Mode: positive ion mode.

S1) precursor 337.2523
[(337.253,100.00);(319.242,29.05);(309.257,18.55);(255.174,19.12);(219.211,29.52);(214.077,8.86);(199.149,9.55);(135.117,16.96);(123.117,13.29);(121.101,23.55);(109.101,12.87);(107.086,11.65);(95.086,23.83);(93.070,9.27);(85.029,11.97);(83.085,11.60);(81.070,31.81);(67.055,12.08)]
Tentative composition C24H33O+. RT = 356 s

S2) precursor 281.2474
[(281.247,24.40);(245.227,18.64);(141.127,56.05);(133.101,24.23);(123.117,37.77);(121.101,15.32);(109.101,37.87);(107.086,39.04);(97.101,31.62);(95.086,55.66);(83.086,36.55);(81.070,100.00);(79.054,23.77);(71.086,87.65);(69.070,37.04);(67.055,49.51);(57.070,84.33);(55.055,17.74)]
Fragment formulas: 81.070 C6H9+, 71.086 C5H11+. Composition C18H33O2+; not identified further. Class: Fatty Acyls. RT = 357 s

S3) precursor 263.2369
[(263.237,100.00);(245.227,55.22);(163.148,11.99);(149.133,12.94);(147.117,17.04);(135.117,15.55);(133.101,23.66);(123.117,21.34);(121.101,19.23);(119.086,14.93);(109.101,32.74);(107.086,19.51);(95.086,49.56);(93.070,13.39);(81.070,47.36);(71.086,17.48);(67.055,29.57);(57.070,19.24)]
Fragment formulas: 245.227 C18H29+, 95.086 C7H11+. Composition C18H31O+; not identified further. Class: Fatty Acyls. RT = 357 s

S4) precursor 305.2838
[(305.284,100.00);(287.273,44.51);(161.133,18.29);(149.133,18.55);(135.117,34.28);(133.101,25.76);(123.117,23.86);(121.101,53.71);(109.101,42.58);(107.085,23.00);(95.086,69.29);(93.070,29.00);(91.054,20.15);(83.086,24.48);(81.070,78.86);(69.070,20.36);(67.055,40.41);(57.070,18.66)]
Composition C21H37O+; not identified further. RT = 357 s

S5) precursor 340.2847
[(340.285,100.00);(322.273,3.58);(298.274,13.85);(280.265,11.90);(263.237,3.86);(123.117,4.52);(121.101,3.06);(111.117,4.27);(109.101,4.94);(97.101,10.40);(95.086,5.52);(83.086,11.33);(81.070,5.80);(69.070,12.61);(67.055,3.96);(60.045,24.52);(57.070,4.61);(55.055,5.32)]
Composition C20H38NO3+; not identified further. RT = 358 s

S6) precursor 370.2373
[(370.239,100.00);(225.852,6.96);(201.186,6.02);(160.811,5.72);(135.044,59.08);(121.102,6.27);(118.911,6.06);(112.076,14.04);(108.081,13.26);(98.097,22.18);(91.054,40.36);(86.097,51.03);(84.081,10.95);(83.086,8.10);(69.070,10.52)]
Fragment formulas: 135.044 C8H7O2+, 91.054 C7H7+, 86.097 C5H12N+. Ion C23H32NO3+, likely [M+H]+ of C23H31NO3; structure open. Class: Benzodioxoles. RT = 359 s.
Possible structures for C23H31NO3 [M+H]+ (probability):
  47% O=C(C=CCCCCCCC=Cc1ccc2c(c1)OCO2)N1CCCCC1
  53% something else

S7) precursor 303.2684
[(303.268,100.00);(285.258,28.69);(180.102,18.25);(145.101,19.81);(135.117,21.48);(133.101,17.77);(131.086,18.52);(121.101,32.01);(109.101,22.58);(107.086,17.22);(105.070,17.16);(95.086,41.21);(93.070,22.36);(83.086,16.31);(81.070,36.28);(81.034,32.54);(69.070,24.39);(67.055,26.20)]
Fragment formulas: 95.086 C7H11+, 81.070 C6H9+, 81.034 C5H5O+. Composition C21H35O+; not identified further. RT = 364 s.
Possible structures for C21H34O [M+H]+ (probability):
  11% 2-[(8Z,11Z)-heptadeca-8,11-dienyl]furan, CCCCCC=CCC=CCCCCCCCc1ccco1
  89% something else

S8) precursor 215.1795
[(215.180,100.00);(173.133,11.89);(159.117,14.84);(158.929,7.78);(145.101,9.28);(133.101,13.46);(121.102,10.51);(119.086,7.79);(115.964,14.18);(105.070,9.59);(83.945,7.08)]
Composition C16H23+; not identified further. RT = 364 s

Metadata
Organism: Homo sapiens
MS platform: Q Exactive
Run details: treatment: Rox diet; material: feces; time: 14 days before diet; clinical group: rheumatoid arthritis
Data set: Pilot Data - Human Rheumatoid arthritis
Repository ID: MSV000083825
